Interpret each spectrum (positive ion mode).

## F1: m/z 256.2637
{"moz": [256.2630,237.1115,212.2373,209.1174,140.0683,109.1018,102.0914,97.1013,95.0857,93.0700,88.0760,83.0860,81.0705,71.0861,69.0704,67.0549,57.0706,55.0549], "ab": [1.00,0.07,0.30,0.13,0.09,0.09,0.08,0.08,0.15,0.08,0.12,0.14,0.14,0.11,0.18,0.10,0.27,0.15], "assignment": ["C16H34NO+ (precursor)","","C14H30N+ (loss of C2H4O)","","","C8H13+","C5H12NO+","C7H13+","C7H11+","C7H9+","C4H10NO+","C6H11+","C6H9+","C5H11+","C5H9+","C5H7+","C4H9+","C4H7+"]}
The ion is C16H34NO+. (p = 1.00). RT = 2.8 min

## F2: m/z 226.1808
{"moz": [226.1798,180.1746,163.1481,121.1012,107.0859,97.1015,97.0652,95.0859,93.0703,90.9771,83.0860,81.0704,79.0548,72.0814,69.0705,67.0548,57.0706,55.0550], "ab": [1.00,0.53,0.23,0.21,0.27,0.20,0.13,0.40,0.19,0.17,0.40,0.42,0.20,0.13,0.28,0.26,0.30,0.34], "assignment": ["C13H24NO2+ (precursor)","C12H22N+ (loss of CH2O2)","C12H19+ (loss of CH5NO2)","C9H13+","C8H11+","C7H13+","C6H9O+","C7H11+","C7H9+","","C6H11+","C6H9+","C6H7+","C4H10N+","C5H9+","C5H7+","C4H9+","C4H7+"]}
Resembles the [M+H-H2O]+ spectrum of FA 13:1;O2 (m/z 227.1642); the precursor differs by +HN -O. That gives C13H24NO2+. Probably O replaced by NH (such as acid to amide); the site is not known. The link is tentative. RT = 2.6 min

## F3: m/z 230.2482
{"moz": [230.2475,212.2373,181.0969,109.1014,95.0861,91.0543,86.0968,81.0702,78.0374,72.0813,71.0860,70.0657,69.0704,67.0549,62.0607,58.0658,57.0706,55.0548], "ab": [1.00,0.05,0.02,0.02,0.04,0.02,0.03,0.03,0.04,0.05,0.07,0.03,0.02,0.03,0.09,0.05,0.15,0.03], "assignment": ["C14H32NO+ (precursor)","C14H30N+ (loss of H2O)","","C8H13+","C7H11+","","C5H12N+","C6H9+","","C4H10N+","C5H11+","C4H8N+","C5H9+","C5H7+","C2H8NO+","C3H8N+","C4H9+","C4H7+"]}
Ion C14H32NO+, likely [M+H]+ of C14H31NO; structure open. (p = 0.85). RT = 2.7 min

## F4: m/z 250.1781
{"moz": [250.1771,136.0619,134.0324,133.1010,121.1011,109.1013,107.0857,105.0703,95.0858,93.0704,91.0546,81.0703,79.0547,69.0705,67.0548,59.0498,57.0706,55.0549], "ab": [1.00,0.27,0.12,0.10,0.09,0.09,0.09,0.12,0.23,0.13,0.12,0.27,0.14,0.09,0.22,0.87,0.19,0.10], "assignment": ["C13H25NNaO2+ (precursor)","","","C10H13+","C9H13+","C8H13+","C8H11+","C8H9+","C7H11+","C7H9+","C7H7+","C6H9+","C6H7+","C5H9+","C5H7+","C3H7O+","C4H9+","C4H7+"]}
The ion is C13H25NNaO2+. Another ion of the same compound would help confirm this. (p = 0.98). RT = 2.7 min

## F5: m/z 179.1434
{"moz": [172.9524,160.0752,154.9415,136.9311,121.1012,119.0855,119.0492,111.9685,107.0859,105.0702,95.0859,93.0702,91.0546,81.0704,81.0340,79.0547,67.0548,56.9655], "ab": [0.42,0.75,0.50,0.39,0.31,0.33,0.77,0.80,0.32,0.41,0.53,0.44,1.00,0.77,0.43,0.54,0.52,0.37], "assignment": ["","","","","C9H13+ (loss of C3H6O)","C9H11+ (loss of C3H8O)","","","C8H11+ (loss of C4H8O)","C8H9+ (loss of C4H10O)","C7H11+ (loss of C5H8O)","C7H9+ (loss of C5H10O)","C7H7+ (loss of C5H12O)","C6H9+ (loss of C6H10O)","C5H5O+ (loss of C7H14)","C6H7+","C5H7+",""]}
The ion is C12H19O+. (p = 0.98). RT = 1.9 min

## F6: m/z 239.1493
{"moz": [237.2204,135.1168,133.0858,121.1012,109.1014,107.0858,95.0859,93.0703,89.0601,84.9601,83.0860,81.0704,79.0547,71.0860,69.0705,67.0548,57.0706,55.0549], "ab": [0.22,0.23,0.38,0.22,0.43,0.22,0.80,0.32,1.00,0.28,0.42,0.69,0.21,0.31,0.57,0.66,0.66,0.34], "assignment": ["","","C6H13O3+","C9H13+","C8H13+","C8H11+","C7H11+","C7H9+","C4H9O2+","","C6H11+","C6H9+","C6H7+","C5H11+","C5H9+","C5H7+","C4H9+","C4H7+"]}
The ion is C10H23O6+. (p = 0.98). RT = 2.0 min.
Possible structures for C10H22O6 [M+H]+ (probability): pentaethylene glycol, OCCOCCOCCOCCOCCO (30%) | something else (70%)

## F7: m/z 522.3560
{"moz": [522.3545,504.3431,339.2884,264.2681,185.0769,184.0732,124.9998,124.9376,104.1072,98.9844,95.0858,86.0968,81.0703,71.0735,69.0704,67.0548,60.0815,55.0550], "ab": [0.12,0.02,0.03,0.02,0.05,1.00,0.25,0.02,0.56,0.04,0.02,0.40,0.02,0.04,0.03,0.02,0.12,0.02], "assignment": ["C26H53NO7P+ (precursor)","","","","","C5H15NO4P+","C2H6O4P+","","C5H14NO+","","","C5H12N+","","","","","C3H10N+",""]}
Level 3: LPC 18:1 | C26H52NO7P | [M+H]+. RT = 2.9 min

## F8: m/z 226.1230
{"moz": [226.1225,146.1651,129.1386,112.1123,109.1014,95.0859,91.0546,90.9770,85.1017,84.0812,83.0860,81.0703,72.0813,71.0861,67.0549,58.0658,57.0706,55.0549], "ab": [0.13,0.50,0.12,0.21,0.12,0.24,1.00,0.17,0.11,0.13,0.10,0.17,0.55,0.21,0.14,0.10,0.28,0.11], "assignment": ["C15H16NO+ (precursor)","","","","","C7H11+","C7H7+","","","C5H10N+","C6H11+","C6H9+","C4H10N+","C5H11+","C5H7+","C3H8N+","C4H9+","C4H7+"]}
Ion C15H16NO+, likely [M+H]+ of C15H15NO; structure open. (p = 0.91). RT = 2.8 min

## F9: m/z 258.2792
{"moz": [258.2788,240.2676,140.0685,112.1126,104.1072,97.1014,95.0858,93.0703,91.0547,86.0970,85.1018,81.0704,71.0861,69.0703,67.0548,62.0607,58.0658,57.0706], "ab": [1.00,0.03,0.08,0.04,0.11,0.04,0.08,0.08,0.03,0.04,0.03,0.12,0.04,0.04,0.09,0.12,0.78,0.14], "assignment": ["C16H36NO+ (precursor)","","","","","C7H13+","C7H11+","","","","C6H13+","C6H9+","C5H11+","C5H9+","C5H7+","","","C4H9+"]}
The ion is C16H36NO+. (p = 1.00). RT = 2.9 min

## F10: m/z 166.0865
{"moz": [166.0860,131.0492,124.0870,124.0505,121.0843,120.0809,107.0494,103.0545,95.0495,93.0704,84.9601], "ab": [0.04,0.03,0.03,0.06,0.08,1.00,0.02,0.07,0.02,0.03,0.12], "assignment": ["C9H12NO2+ (precursor)","C9H7O+ (loss of H2O + NH3)","","","","C8H10N+ (loss of CH2O2)","C7H7O+ (loss of C2H5NO)","C8H7+ (loss of CH5NO2)","","C7H9+ (loss of C2H3NO2)",""]}
Tentative: Phenylalanine (C9H11NO2, [M+H]+), NC(Cc1ccccc1)C(=O)O, or a close isomer. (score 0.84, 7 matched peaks). RT = 2.9 min

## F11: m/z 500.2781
{"moz": [361.2725,360.2609,359.2575,145.1011,133.1012,131.0855,129.0548,119.0856,117.0701,107.0857,105.0701,95.0859,93.0702,91.0546,81.0704,79.0547,67.0548,57.0342], "ab": [0.13,0.25,1.00,0.09,0.10,0.17,0.09,0.17,0.14,0.14,0.22,0.23,0.33,0.44,0.31,0.39,0.45,0.11], "assignment": ["","","","C11H13+","C10H13+","C10H11+","C6H9O3+","C9H11+","C9H9+","C8H11+","C8H9+","C7H11+","C7H9+","C7H7+","C6H9+","C6H7+","C5H7+","C3H5O+"]}
Fragments are those of a lysophosphatidylethanolamine. Mass fits LPE 20:5, C25H42NO7P, as [M+H]+. RT = 2.8 min

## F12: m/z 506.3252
{"moz": [367.2796,366.3080,365.3045,364.2922,155.0103,109.1013,104.1073,95.0859,93.0702,88.0397,86.0968,83.0860,81.0704,79.0548,69.0705,67.0549,57.0342,55.0550], "ab": [0.08,0.25,1.00,0.13,0.09,0.09,0.19,0.29,0.11,0.29,0.14,0.11,0.29,0.10,0.20,0.30,0.09,0.16], "assignment": ["","","","","C3H8O5P+","C8H13+","","C7H11+","C7H9+","C3H6NO2+","","C6H11+","C6H9+","C6H7+","C5H9+","C5H7+","C3H5O+","C4H7+"]}
Fragments are those of a lysophosphatidylethanolamine. Mass fits LPE 20:2, C25H48NO7P, as [M+H]+. RT = 3.0 min

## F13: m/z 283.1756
{"moz": [283.1762,239.1483,177.1116,135.1168,133.0859,121.1015,109.1012,97.1014,95.0858,93.0703,89.0601,83.0859,81.0703,71.0861,69.0704,67.0548,57.0706,55.0549], "ab": [0.11,0.08,0.09,0.07,0.47,0.07,0.10,0.11,0.18,0.10,1.00,0.17,0.15,0.11,0.23,0.15,0.17,0.17], "assignment": ["C12H27O7+ (precursor)","","C8H17O4+ (piece *CCOCCOCCOCCO)","C10H15+","C6H13O3+ (piece *CCOCCOCCO)","C9H13+","C8H13+","C7H13+","C7H11+","C7H9+","C4H9O2+ (piece *CCOCCO)","C6H11+","C6H9+","C5H11+","C5H9+","C5H7+","C4H9+","C4H7+"]}
[M+H]+ of C12H26O7: Hexaethylene glycol, OCCOCCOCCOCCOCCOCCO. Class: Organooxygen compounds. (p = 0.92). RT = 2.2 min.
Possible structures for C12H26O7 [M+H]+ (probability): Hexaethylene glycol, OCCOCCOCCOCCOCCOCCO (92%) | something else (8%)

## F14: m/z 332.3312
{"moz": [332.3305,314.0820,241.2717,240.2682,116.0529,95.0858,92.0580,91.0546,88.0219,81.0704,71.0861,67.0550,59.9908,58.0658,57.0706], "ab": [0.86,0.02,0.04,0.22,0.09,0.04,0.07,1.00,0.14,0.03,0.03,0.03,0.02,0.37,0.06], "assignment": ["C23H42N+ (precursor)","","","","","C7H11+","","C7H7+","","","","","","C3H8N+","C4H9+"]}
Benzyl-dimethyl-tetradecylammonium, CCCCCCCCCCCCCC[N+](C)(C)Cc1ccccc1 or a close isomer (C23H42N, [M]+). (p = 0.99). RT = 3.0 min.
Possible structures for C23H42N [M]+ (probability): Benzyl-dimethyl-tetradecylammonium, CCCCCCCCCCCCCC[N+](C)(C)Cc1ccccc1 (45%) | something else (55%)

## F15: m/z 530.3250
{"moz": [390.3081,389.3046,133.1013,131.0854,121.1012,119.0856,109.1014,107.0858,105.0702,95.0859,93.0703,91.0546,81.0704,79.0547,69.0705,67.0548,57.0342,55.0550], "ab": [0.25,1.00,0.04,0.04,0.06,0.08,0.04,0.07,0.12,0.17,0.21,0.23,0.26,0.22,0.10,0.30,0.09,0.11], "assignment": ["","","C10H13+","C10H11+","C9H13+","C9H11+","C8H13+","C8H11+","C8H9+","C7H11+","C7H9+","C7H7+","C6H9+","C6H7+","C5H9+","C5H7+","C3H5O+","C4H7+"]}
lysophosphatidylethanolamine; LPE 22:4; C27H48NO7P; [M+H]+. RT = 3.0 min

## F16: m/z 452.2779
{"moz": [313.2731,312.2611,311.2575,282.2791,135.1169,121.1012,109.1013,97.1016,95.0859,93.0703,83.0860,81.0704,79.0547,69.0705,67.0548,57.0706,57.0342,55.0550], "ab": [0.07,0.20,1.00,0.04,0.05,0.08,0.04,0.09,0.12,0.07,0.14,0.14,0.05,0.22,0.11,0.08,0.09,0.15], "assignment": ["","","","C18H36NO+","C10H15+","C9H13+","C8H13+","C7H13+","C7H11+","C7H9+","C6H11+","C6H9+","C6H7+","C5H9+","C5H7+","C4H9+","C3H5O+","C4H7+"]}
Lipid: LPE 16:1 (C21H42NO7P, [M+H]+). RT = 2.8 min

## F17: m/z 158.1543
{"moz": [158.1539,117.9597,116.1069,115.9642,112.1123,112.0761,103.0950,102.0917,97.0651,86.0969,76.9334,74.9381,72.0813,70.0657,69.0704,57.0706,55.9352], "ab": [1.00,0.02,0.01,0.05,0.02,0.01,0.02,0.44,0.01,0.01,0.01,0.03,0.01,0.01,0.01,0.17,0.01], "assignment": ["C9H20NO+ (precursor)","","","","","","","C5H12NO+ (loss of C4H8)","","","","","","","","C4H9+",""]}
Ion C9H20NO+, likely [M+H]+ of C9H19NO; structure open. (p = 0.95). RT = 2.7 min

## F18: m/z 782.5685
{"moz": [782.5642,723.4895,599.5003,184.0734,146.9817,124.9999,98.9846,95.0859,86.0969,83.0860,81.0704,71.0862,71.0736,69.0705,67.0549,60.0815,57.0706,55.0550], "ab": [0.06,0.06,0.07,1.00,0.33,0.24,0.05,0.07,0.61,0.05,0.09,0.08,0.09,0.07,0.09,0.06,0.09,0.06], "assignment": ["C42H82NNaO8P+ (precursor)","","","","C2H5NaO4P+","","","C7H11+","C5H12N+","C6H11+","C6H9+","C5H11+","","C5H9+","C5H7+","C3H10N+","C4H9+","C4H7+"]}
The ion is C42H82NNaO8P+. (p = 0.95). RT = 2.8 min

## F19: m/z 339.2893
{"moz": [339.2887,135.1168,121.1013,111.1170,109.1014,107.0858,97.1015,95.0859,93.0703,83.0860,81.0704,79.0547,71.0861,69.0705,67.0548,57.0706,57.0342,55.0550], "ab": [1.00,0.08,0.11,0.04,0.10,0.08,0.15,0.23,0.12,0.26,0.23,0.09,0.08,0.40,0.21,0.15,0.17,0.30], "assignment": ["C21H39O3+ (precursor)","C10H15+","C9H13+","C8H15+","C8H13+","C8H11+","C7H13+","C7H11+","C7H9+","C6H11+","C6H9+","C6H7+","C5H11+","C5H9+","C5H7+","C4H9+","C3H5O+","C4H7+"]}
The ion is C21H39O3+. Possibly formed in the source. (p = 1.00). RT = 2.9 min

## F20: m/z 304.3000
{"moz": [304.2993,213.2407,212.2371,113.0599,95.0860,93.0704,92.0578,91.0546,81.0703,69.0340,67.0549,58.0658], "ab": [0.84,0.03,0.21,0.14,0.03,0.02,0.06,1.00,0.03,0.02,0.03,0.33], "assignment": ["C21H38N+ (precursor)","","C14H30N+ (loss of C7H8)","","","","","C7H7+","","","","C3H8N+"]}
Benzododecinium, CCCCCCCCCCCC[N+](C)(C)Cc1ccccc1 or a close isomer (C21H38N, [M]+). (p = 0.93). RT = 2.9 min.
Possible structures for C21H38N [M]+ (probability): Benzododecinium, CCCCCCCCCCCC[N+](C)(C)Cc1ccccc1 (47%) | something else (53%)

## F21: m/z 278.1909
{"moz": [278.1899,233.1324,218.1086,205.1011,204.0933,191.0856,179.0852,155.0852,149.0233,129.0696,117.0700,105.0701,95.0859,91.0546,84.0812,81.0704,67.0548,57.0706], "ab": [1.00,0.28,0.12,0.10,0.06,0.20,0.06,0.10,0.19,0.06,0.34,0.39,0.06,0.47,0.16,0.09,0.07,0.07], "assignment": ["C20H24N+ (precursor)","C18H17+ (loss of C2H7N)","C17H14+•","C16H13+ (loss of C4H11N)","C16H12+•","C15H11+ (loss of C5H13N)","C14H11+ (loss of C6H13N)","C12H11+","","C10H9+","C9H9+","C8H9+","C7H11+","C7H7+","C5H10N+","C6H9+","C5H7+","C4H9+"]}
The ion is C20H24N+. Class: Dibenzocycloheptenes. (p = 1.00). RT = 2.6 min

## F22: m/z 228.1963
{"moz": [193.1584,175.1482,146.1651,112.1123,109.1013,97.1015,95.0859,93.0703,90.9770,83.0860,81.0704,79.0547,72.0813,71.0861,69.0705,67.0548,57.0706,55.0549], "ab": [0.22,0.38,0.30,0.22,0.46,0.22,1.00,0.18,0.22,0.39,0.60,0.16,0.42,0.22,0.33,0.60,0.47,0.36], "assignment": ["C13H21O+ (loss of H2O + NH3)","C13H19+ (loss of 2 H2O + NH3)","","","C8H13+","C7H13+","C7H11+","C7H9+","","C6H11+","C6H9+","C6H7+","","C5H11+","C5H9+","C5H7+","C4H9+","C4H7+"]}
The ion is C13H26NO2+. (p = 1.00). RT = 2.7 min

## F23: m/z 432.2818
{"moz": [416.2552,415.2528,221.1386,177.1121,133.0860,131.0706,129.1021,120.0811,110.0716,98.9848,89.0601,87.0445,86.0969,84.0812,84.0448,72.0814,70.0657,56.0500], "ab": [0.04,0.25,0.04,0.22,0.56,0.03,0.09,0.04,0.07,0.03,1.00,0.07,0.12,0.23,0.09,0.09,0.20,0.03], "assignment": ["","","C10H21O5+","C8H17O4+","C6H13O3+","","","","","","C4H9O2+","C4H7O2+","","","","","",""]}
The ion is C18H42NO10+. Class: Organooxygen compounds. (p = 1.00). RT = 2.3 min

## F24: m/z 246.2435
{"moz": [246.2424,229.2356,228.2320,202.2168,124.0872,106.0866,102.0917,89.0794,88.0761,85.1016,71.0861,70.0657,62.0608,58.0658,57.0706], "ab": [1.00,0.01,0.06,0.01,0.01,0.09,0.04,0.01,0.15,0.01,0.02,0.10,0.01,0.01,0.07], "assignment": ["C14H32NO2+ (precursor)","","C14H30NO+ (loss of H2O)","C12H28NO+ (loss of C2H4O)","","","","","","C6H13+","C5H11+","","","","C4H9+"]}
The ion is C14H32NO2+. (p = 1.00). RT = 2.6 min

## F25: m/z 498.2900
{"moz": [496.3389,463.2697,462.2676,337.2518,319.2420,209.1328,208.0637,184.0732,157.1009,126.0220,124.9998,105.0702,104.1073,95.0859,86.0969,84.0812,81.0704,60.0815], "ab": [0.16,0.30,1.00,0.56,0.27,0.17,0.16,0.97,0.17,0.79,0.29,0.16,0.75,0.18,0.62,0.24,0.17,0.18], "assignment": ["","","C26H40NO4S+ (loss of 2 H2O)","","C24H31+","C16H17+","C7H14NO4S+","C9H12O4+•","C12H13+","C2H8NO3S+","","C8H9+","C5H14NO+","C7H11+","C5H12N+","C5H10N+","C6H9+","C3H10N+"]}
Level 4: C26H44NO6S+. RT = 2.6 min

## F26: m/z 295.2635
{"moz": [263.2366,245.2261,135.1168,133.1013,121.1012,109.1014,107.0858,97.1015,95.0858,93.0703,83.0860,81.0704,79.0546,71.0861,69.0705,67.0548,57.0706,55.0549], "ab": [0.44,0.50,0.30,0.24,0.33,0.52,0.36,0.52,0.92,0.39,0.59,0.97,0.27,0.25,1.00,0.76,0.46,0.63], "assignment": ["","C18H29+ (loss of CH6O2)","C10H15+","C10H13+","C9H13+","C8H13+","C8H11+","C7H13+","C7H11+","C7H9+","C6H11+","C6H9+","C6H7+","C5H11+","C5H9+","C5H7+","C4H9+","C4H7+"]}
FA 18:1;O methyl ester, C19H36O3, [M+H-H2O]+ (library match). RT = 2.1 min

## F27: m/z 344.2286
{"moz": [328.2053,327.2007,177.1120,133.0860,131.0855,119.0856,105.0703,95.0858,93.0703,91.0547,90.0634,89.0601,84.0811,81.0703,79.0546,70.0657,69.0703,57.0705], "ab": [0.08,0.53,0.17,0.60,0.04,0.06,0.05,0.06,0.07,0.08,0.05,1.00,0.05,0.05,0.05,0.08,0.05,0.05], "assignment": ["","","C8H17O4+ (piece *CCOCCOCCOCCO)","C6H13O3+ (piece *CCOCCOCCO)","C10H11+","C9H11+","C8H9+","C7H11+","C7H9+","C7H7+","","C4H9O2+ (piece *CCOCCO)","","C6H9+","C6H7+","","C5H9+","C4H9+"]}
[M+NH4]+ of C14H30O8: heptaethylene glycol, OCCOCCOCCOCCOCCOCCOCCO. (p = 0.92). RT = 2.2 min.
Possible structures for C14H30O8 [M+NH4]+ (probability): heptaethylene glycol, OCCOCCOCCOCCOCCOCCOCCO (92%) | something else (8%)

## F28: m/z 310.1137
{"moz": [279.2305,274.0924,121.0283,109.1014,108.0445,107.0856,105.0700,97.1014,95.0859,93.0703,83.0859,81.0703,79.0549,71.0861,69.0707,67.0549,57.0705,55.0551], "ab": [0.33,0.52,0.58,0.39,0.18,0.37,0.33,0.18,0.93,0.28,0.44,0.88,0.29,0.19,0.69,1.00,0.47,0.58], "assignment": ["","C11H16NO7+ (loss of 2 H2O)","C7H5O2+","C8H13+","C6H6NO+","C8H11+","C8H9+","C7H13+","C7H11+","C7H9+","C6H11+","C6H9+","C6H7+","C5H11+","C5H9+","C5H7+","C4H9+","C4H7+"]}
Ion C11H20NO9+, likely [M+H]+ of C11H19NO9; structure open. (p = 0.94). RT = 1.8 min.
Possible structures for C11H19NO9 [M+H]+ (probability): N-acetylneuraminate, CC(=O)NC1C(O)CC(O)(C(=O)O)OC1C(O)C(O)CO (30%) | Aceneuramic acid, CC(=O)NC(C(O)CC(=O)C(=O)O)C(O)C(O)C(O)CO (11%) | CC(=O)NC(C(O)C(O)CO)C1OC(O)(C(=O)O)CC1O (9%) | CC(=O)NC1C(C(=O)O)OC(C(O)C(O)CO)C(O)C1O (4%) | CC(=O)NC1C(O)CC(O)(C(=O)O)OC(C(O)CO)C1O (3%) | something else (43%)

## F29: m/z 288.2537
{"moz": [288.2529,286.2740,267.0582,227.2003,113.0599,109.1013,106.0865,105.0703,95.0859,88.0761,81.0703,71.0862,70.0658,69.0704,67.0549,58.0658,57.0706,55.0549], "ab": [0.29,0.07,0.14,0.16,0.19,0.06,1.00,0.06,0.09,0.57,0.09,0.07,0.19,0.06,0.08,0.14,0.12,0.06], "assignment": ["C16H34NO3+ (precursor)","","","C14H27O2+ (loss of C2H7NO)","","C8H13+","C4H12NO2+","","C7H11+","C4H10NO+","C6H9+","C5H11+","C4H8N+","C5H9+","C5H7+","","C4H9+","C4H7+"]}
Formula C16H33NO3, ion [M+H]+. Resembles Lauryl diethanolamide (CCCCCCCCCCCC(=O)N(CCO)CCO) but not peak for peak; possibly an isomer. Branching and double-bond position are not determined by this spectrum. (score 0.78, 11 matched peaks). RT = 2.9 min

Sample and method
Instrument: Q Exactive Plus
Sample: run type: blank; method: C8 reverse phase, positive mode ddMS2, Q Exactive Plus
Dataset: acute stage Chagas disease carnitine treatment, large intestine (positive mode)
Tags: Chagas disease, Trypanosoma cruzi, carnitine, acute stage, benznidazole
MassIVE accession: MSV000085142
